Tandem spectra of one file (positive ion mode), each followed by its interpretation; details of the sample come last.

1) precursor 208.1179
190.107 100 C8H16NO4+ loss of H2O
172.097 55 C8H14NO3+ loss of 2 H2O
162.112 42 C7H16NO3+ loss of CH2O2
144.102 40 C7H14NO2+ loss of CH2O2 + H2O
128.071 29 C6H10NO2+ loss of C2H8O3
116.071 27 C5H10NO2+ loss of C3H8O3
126.091 18 C7H12NO+ loss of CH6O4
130.089 17
100.075 16 C5H10NO+ loss of C3H8O4
143.058 14
154.086 12 C8H12NO2+ loss of 3 H2O
102.093 11
98.061 10 C5H8NO+ loss of C3H10O4
191.111 10
142.084 9
124.075 9
149.029 9
84.080 8
Annotation?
Composition C8H18NO5+; not identified further. Observed at 16 s.
Ranked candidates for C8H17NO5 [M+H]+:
  0.38 Miglitol, OCCN1CC(O)C(O)C(O)C1CO
  0.08 CC(O)C(O)C1NC(CO)C(O)C1O
  0.05 N-Ethylglycocyamine, CCN=CC(O)C(O)C(O)C(O)CO
  0.49 something else

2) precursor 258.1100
125.000 100 C2H6O4P+ loss of C6H15NO2
184.074 71 C5H15NO4P+ loss of C3H6O2
104.106 43 C5H14NO+ loss of C3H7O5P
130.049 20
86.097 18 C5H12N+ loss of C3H9O6P
98.982 16
84.044 10 C4H6NO+ loss of C4H15O5P
124.038 8
166.062 8
258.107 7
185.071 6
85.029 6 C4H5O2+ loss of C4H16NO4P
166.091 6
126.054 5 C6H8NO2+ loss of C2H13O4P
What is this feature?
Composition C8H21NO6P+; not identified further. Class: Glycerophospholipids. Observed at 18 s.

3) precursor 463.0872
139.039 100 C7H7O3+
177.018 35 C9H5O4+
417.079 12
315.049 10 C16H11O7+ loss of C5H8O5
463.089 10 precursor
219.030 8 C11H7O5+
275.110 7
140.041 7
132.102 7
333.060 7 C16H13O8+ loss of C5H6O4
357.060 7 C18H13O8+ loss of C3H6O4
355.043 6
178.022 5
371.075 5 C19H15O8+ loss of C2H4O4
418.086 4
399.071 3
245.045 3
445.075 3
Which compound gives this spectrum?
Composition C21H19O12+; not identified further. Observed at 24 s.

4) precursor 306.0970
168.065 100 C8H10NO3+ loss of C7H6O3
139.039 47 C7H7O3+ loss of C8H9NO3
306.096 46 precursor
138.054 19
122.061 10 C7H8NO+ loss of C8H8O5
150.055 9 C8H8NO2+ loss of C7H8O4
169.069 8
163.039 6 C9H7O3+ loss of C6H9NO3
133.029 4 C8H5O2+ loss of C7H11NO4
151.039 4
140.043 4
135.042 3
162.055 3
123.045 3
What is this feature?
C15H16NO6+; most likely C15H15NO6 as [M+H]+. No structure assigned. Observed at 31 s.
Ranked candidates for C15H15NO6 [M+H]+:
  0.15 Nc1c(O)cc(C2Oc3cc(O)cc(O)c3CC2O)cc1O
  0.04 Nc1cc(C2Oc3cc(O)cc(O)c3CC2O)cc(O)c1O (in silico)
  0.81 something else

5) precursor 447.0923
123.044 100 C7H7O2+
177.018 36 C9H5O4+
299.053 13
219.029 11 C11H7O5+
401.087 10 C20H17O9+ loss of CH2O2
447.092 10 precursor
341.065 7 C18H13O7+ loss of C3H6O4
124.049 6
217.053 5
339.049 5 C18H11O7+ loss of C3H8O4
279.047 5
139.037 5
355.080 4
178.024 3
311.051 3
317.065 3
261.037 3
205.016 3
Which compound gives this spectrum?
Composition C21H19O11+; not identified further. Observed at 38 s.

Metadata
Source given for the study: food metagenome
Mass spectrometer: maXis
Preparation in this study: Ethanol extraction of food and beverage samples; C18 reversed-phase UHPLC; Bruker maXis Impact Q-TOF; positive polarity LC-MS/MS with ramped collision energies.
Extract: ethanol
Method: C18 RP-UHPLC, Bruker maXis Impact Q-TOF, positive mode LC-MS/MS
Material: food and beverage
Title: Global Foodomics dataset 3500
